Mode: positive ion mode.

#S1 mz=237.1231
> 65.039 7 <C5H5+>
> 72.081 36 <C4H10N+>
> 92.050 49 <C6H6N+>
> 100.112 38 <C6H14N+>
> 110.060 7 <C6H8NO+>
> 120.045 81 <C7H6NO+>
> 121.029 16
> 130.065 4 <C9H8N+>
> 148.039 100 <C8H6NO2+>
> 158.064 4
> 164.070 14 <C9H10NO2+>
> 192.065 53 <C10H10NO3+>
ID: Ion C12H17N2O3+, likely [M+H]+ of C12H16N2O3; structure open. Confidence 0.92. RT = 1.8 min.
Possible structures for C12H16N2O3 [M+H]+ (probability): CN(C)CCOC(=O)c1ccc(NC=O)cc1 (in silico) (0.17) | none of these (0.83)

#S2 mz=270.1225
> 68.049 5 <C4H6N+>
> 95.060 26 <C5H7N2+>
> 109.075 6 <C6H9N2+>
> 118.064 6 <C8H8N+>
> 120.081 10 <C8H10N+>
> 130.063 4
> 130.159 3
> 133.051 3 <C8H7NO+•>
> 191.130 3
> 270.123 100 <precursor>
ID: Level 4: C15H15N3O2 | [M+H]+. RT = 1.4 min

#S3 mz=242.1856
> 84.081 31 <C5H10N+>
> 85.039 12 <C3H5N2O+>
> 86.096 19 <C5H12N+>
> 98.048 10
> 113.035 6 <C4H5N2O2+>
> 113.107 15 <C6H13N2+>
> 122.072 8 <C6H8N3+>
> 141.102 18 <C7H13N2O+>
> 152.143 7 <C10H18N+>
> 169.097 8 <C8H13N2O2+>
> 180.137 7 <C11H18NO+>
> 187.084 5
> 197.165 22 <C11H21N2O+>
> 225.160 100 <C12H21N2O2+>
> 226.167 14
> 242.187 32 <precursor>
ID: Ion C12H24N3O2+, likely [M+H]+ of C12H23N3O2; structure open. Confidence 0.73. RT = 1.6 min.
Possible structures for C12H23N3O2 [M+H]+ (probability): 3-(4-aminobutyl)-6-(2-methylpropyl)piperazine-2,5-dione, CC(C)CC1NC(=O)C(CCCCN)NC1=O (0.40) | 3-(4-aminobutyl)-6-[(2S)-butan-2-yl]piperazine-2,5-dione, CCC(C)C1NC(=O)C(CCCCN)NC1=O (in silico) (0.10) | none of these (0.50)

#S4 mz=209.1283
> 72.081 3 <C4H10N+>
> 92.050 24 <C6H6N+>
> 120.045 100 <C7H6NO+>
> 121.048 8
> 164.071 20 <C9H10NO2+>
ID: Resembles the [M+H]+ spectrum of Procaine (CCN(CC)CCOC(=O)c1ccc(N)cc1, m/z 237.1598); the precursor differs by -C2H4. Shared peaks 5, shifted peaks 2. Ion C11H17N2O2+, neutral C11H16N2O2. The scaffold is a hypothesis. RT = 1.3 min

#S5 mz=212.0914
> 81.057 6
> 106.066 5
> 124.076 15 <C7H10NO+>
> 125.079 5
> 134.060 16 <C8H8NO+>
> 152.071 100 <C8H10NO2+>
> 153.072 8
> 194.080 35 <C10H12NO3+>
> 195.085 5
> 212.088 4
ID: Ion C10H14NO4+, likely [M+H]+ of C10H13NO4; structure open. Confidence 0.96. RT = 1.1 min.
Possible structures for C10H13NO4 [M+H]+ (probability): CC(=O)OCc1c(CO)cnc(C)c1O (0.08) | CC(=O)OCc1cnc(C)c(O)c1CO (in silico) (0.03) | none of these (0.89)

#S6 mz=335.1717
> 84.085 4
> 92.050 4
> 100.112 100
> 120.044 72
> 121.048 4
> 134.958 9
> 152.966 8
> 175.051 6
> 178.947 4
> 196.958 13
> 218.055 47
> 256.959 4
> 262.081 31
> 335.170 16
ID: No annotation. RT = 1.6 min

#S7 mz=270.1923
> 70.065 3
> 86.097 4 <C5H12N+>
> 98.060 15 <C5H8NO+>
> 110.060 3
> 113.106 5 <C6H13N2+>
> 119.061 4
> 138.130 7
> 141.104 5
> 183.149 8 <C10H19N2O+>
> 211.144 100 <C11H19N2O2+>
> 212.149 6
> 253.166 8 <C12H21N4O2+>
> 270.192 66 <precursor>
ID: Ion C12H24N5O2+, likely [M+H]+ of C12H23N5O2; structure open. Class: Carboxylic acids and derivatives. Confidence 0.97. RT = 1.9 min.
Possible structures for C12H23N5O2 [M+H]+ (probability): cyclo(L-Leu-Arg), CC(C)CC1NC(=O)C(CCCNC(=N)N)NC1=O (0.44) | CCC(C)C1NC(=O)C(CCCNC(=N)N)NC1=O (in silico) (0.07) | none of these (0.49)

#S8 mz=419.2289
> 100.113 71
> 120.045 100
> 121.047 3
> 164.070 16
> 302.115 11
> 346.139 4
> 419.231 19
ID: Unassigned. RT = 1.9 min

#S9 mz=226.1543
> 70.066 10
> 84.082 8 <C5H10N+>
> 125.071 18 <C6H9N2O+>
> 153.065 4
> 155.992 5
> 181.134 4 <C10H17N2O+>
> 209.128 100 <C11H17N2O2+>
> 210.132 5
> 226.154 13 <precursor>
ID: Ion C11H20N3O2+, likely [M+H]+ of C11H19N3O2; structure open. Class: Carboxylic acids and derivatives. Confidence 0.80. RT = 0.7 min.
Possible structures for C11H19N3O2 [M+H]+ (probability): NCCCCC1NC(=O)C2CCCN2C1=O (0.30) | none of these (0.70)

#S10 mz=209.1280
> 72.081 7 <C4H10N+>
> 92.049 15 <C6H6N+>
> 120.044 100 <C7H6NO+>
> 121.048 5
> 164.070 15 <C9H10NO2+>
ID: Composition C11H17N2O2+; not identified further. Class: Benzene and substituted derivatives. Confidence 0.98. RT = 1.8 min

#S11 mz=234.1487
> 100.112 5 <C6H14N+>
> 117.061 1
> 120.044 11 <C7H6NO+>
> 121.066 3
> 130.064 4 <C9H8N+>
> 143.073 2 <C10H9N+•>
> 144.082 2
> 147.102 1
> 150.078 7
> 154.067 3
> 156.082 4
> 157.089 3
> 158.058 2
> 163.088 2
> 164.071 2
> 170.096 11 <C12H12N+>
> 172.112 6 <C12H14N+>
> 182.096 4 <C13H12N+>
> 184.112 8 <C13H14N+>
> 186.128 10 <C13H16N+>
> 187.132 2
> 196.114 2
> 197.119 2 <C14H15N+•>
> 198.128 16 <C14H16N+>
> 199.131 2
> 202.123 3 <C13H16NO+>
> 216.139 13 <C14H18NO+>
> 234.149 100 <precursor>
ID: Composition C14H20NO2+; not identified further. Confidence 1.00. RT = 1.9 min

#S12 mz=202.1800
> 62.060 3
> 84.081 12 <C5H10N+ tetrahydropyridinium (piperidine type)>
> 85.065 9 <C5H9O+>
> 102.091 100 <C5H12NO+>
> 123.116 4 <C9H15+>
> 202.180 81 <precursor>
ID: Putatively 4-Hydroxy-1-(2-hydroxyethyl)-2,2,6,6-tetramethylpiperidine (C11H23NO2, [M+H]+): CC1(C)CC(O)CC(C)(C)N1CCO. RT = 0.5 min

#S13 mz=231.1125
> 129.057 6
> 130.065 13 <C9H8N+>
> 144.081 6 <C10H10N+>
> 154.065 8 <C11H8N+>
> 158.060 4
> 172.075 100 <C11H10NO+>
> 173.078 10
ID: Ion C13H15N2O2+, likely [M+H]+ of C13H14N2O2; structure open. Confidence 0.97. RT = 1.0 min

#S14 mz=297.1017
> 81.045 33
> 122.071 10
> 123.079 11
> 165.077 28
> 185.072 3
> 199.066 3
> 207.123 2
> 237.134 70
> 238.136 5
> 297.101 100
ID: No confident match or formula. RT = 1.5 min

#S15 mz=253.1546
> 84.081 4 <C5H10N+>
> 92.050 15 <C6H6N+>
> 94.049 3
> 110.071 4
> 116.107 63 <C6H14NO+>
> 120.045 100 <C7H6NO+>
> 121.048 4
> 130.066 9
> 164.071 30 <C9H10NO2+>
> 177.138 20
ID: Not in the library, but it fragments like Procaine (CCN(CC)CCOC(=O)c1ccc(N)cc1) offset by +15.9949 = +O. 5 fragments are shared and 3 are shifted. That gives C13H20N2O3 ([M+H]+). The link is tentative. RT = 1.5 min

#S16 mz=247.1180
> 92.051 5
> 95.062 4
> 106.066 4 <C7H8N+>
> 118.052 6 <C7H6N2+•>
> 119.060 6 <C7H7N2+>
> 130.064 12 <C9H8N+>
> 160.088 7
> 161.071 4 <C9H9N2O+>
> 174.104 6
> 202.098 8 <C11H12N3O+>
> 219.123 6 <C11H15N4O+>
> 247.119 100 <precursor>
ID: Best ion formula, uncertain: C12H15N4O2+. Confidence 0.71. RT = 1.0 min

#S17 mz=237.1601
> 100.112 3
> 115.054 10 <C9H7+>
> 117.057 6
> 120.045 4 <C7H6NO+>
> 130.065 42 <C9H8N+>
> 132.081 11 <C9H10N+>
> 143.073 9
> 160.076 100 <C10H10NO+>
> 161.080 8
ID: Composition C13H21N2O2+; not identified further. Confidence 0.99. RT = 1.0 min.
Possible structures for C13H20N2O2 [M+H]+ (probability): Procaine, CCN(CC)CCOC(=O)c1ccc(N)cc1 (0.21) | none of these (0.79)

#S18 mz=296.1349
> 120.043 5 <C7H6NO+>
> 121.051 5 <C5H5N4+>
> 149.070 5 <C8H9N2O+>
> 162.077 3 <C7H8N5+>
> 164.093 100 <C7H10N5+>
> 165.096 11
> 296.135 13 <precursor>
ID: [M+H]+ of N6,N6-Dimethyladenosine (C12H17N5O4); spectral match. CN(C)c1ncnc2c1ncn2C1OC(CO)C(O)C1O. RT = 2.1 min

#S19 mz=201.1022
> 103.054 6 <C8H7+>
> 115.054 7 <C9H7+>
> 130.065 99 <C9H8N+>
> 131.069 7
> 142.065 10 <C10H8N+>
> 143.073 11 <C10H9N+•>
> 158.084 15 <C10H10N2+•>
> 159.092 25 <C10H11N2+>
> 201.102 100 <precursor>
ID: Composition C12H13N2O+; not identified further. Class: Quinolines and derivatives. Confidence 1.00. RT = 0.9 min

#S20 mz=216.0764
> 95.009 3
> 118.041 13 <C6H4N3+>
> 120.057 3
> 130.053 3
> 136.051 19 <C6H6N3O+>
> 146.006 4
> 157.064 16
> 158.072 10 <C9H8N3+>
> 170.072 11 <C10H8N3+>
> 185.084 4
> 186.066 5 <C10H8N3O+>
> 198.066 77 <C11H8N3O+>
> 199.069 7
> 216.077 100 <precursor>
ID: Ion C11H10N3O2+, likely [M+H]+ of C11H9N3O2; structure open. Confidence 0.98. RT = 1.6 min.
Possible structures for C11H9N3O2 [M+H]+ (probability): OCc1ccc(-c2ncnc3[nH]ccc23)o1 (in silico) (0.17) | none of these (0.83)

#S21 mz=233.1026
> 70.067 6
> 79.020 6
> 81.045 43 <C4H5N2+>
> 108.056 100 <C5H6N3+>
> 136.050 12 <C6H6N3O+>
> 154.065 4
> 205.107 25 <C10H13N4O+>
> 206.106 3
> 214.087 5
> 215.092 4
> 233.103 42 <precursor>
ID: Ion C11H13N4O2+, likely [M+H]+ of C11H12N4O2; structure open. Class: Carboxylic acids and derivatives. Confidence 0.96. RT = 1.4 min.
Possible structures for C11H12N4O2 [M+H]+ (probability): O=C1C(=Cc2cnc[nH]2)N=C(O)C2CCCN12 (in silico) (0.21) | none of these (0.79)

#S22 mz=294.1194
> 81.033 6 <C5H5O+>
> 81.045 16 <C4H5N2+>
> 123.079 14 <C6H9N3+•>
> 136.062 100 <C5H6N5+>
> 137.067 7
> 165.075 6
> 237.134 24
ID: Ion C12H16N5O4+, likely [M+H]+ of C12H15N5O4; structure open. Confidence 0.93. RT = 1.5 min.
Possible structures for C12H15N5O4 [M+H]+ (probability): COC(=O)C1CC(n2cnc3c(N)ncnc32)OC1CO (0.23) | CC(=O)OC1CC(n2cnc3c(N)ncnc32)OC1CO (0.03) | none of these (0.74)

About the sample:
Source: Streptomyces sp. BRA-346
Mass spectrometer: ESI-qQTOF Impact II
Dose: 100 uM
Medium: A1 medium
Treatment: procaine
Data set: Streptomyces sp. BRA-346 ChemicalElicitation
MassIVE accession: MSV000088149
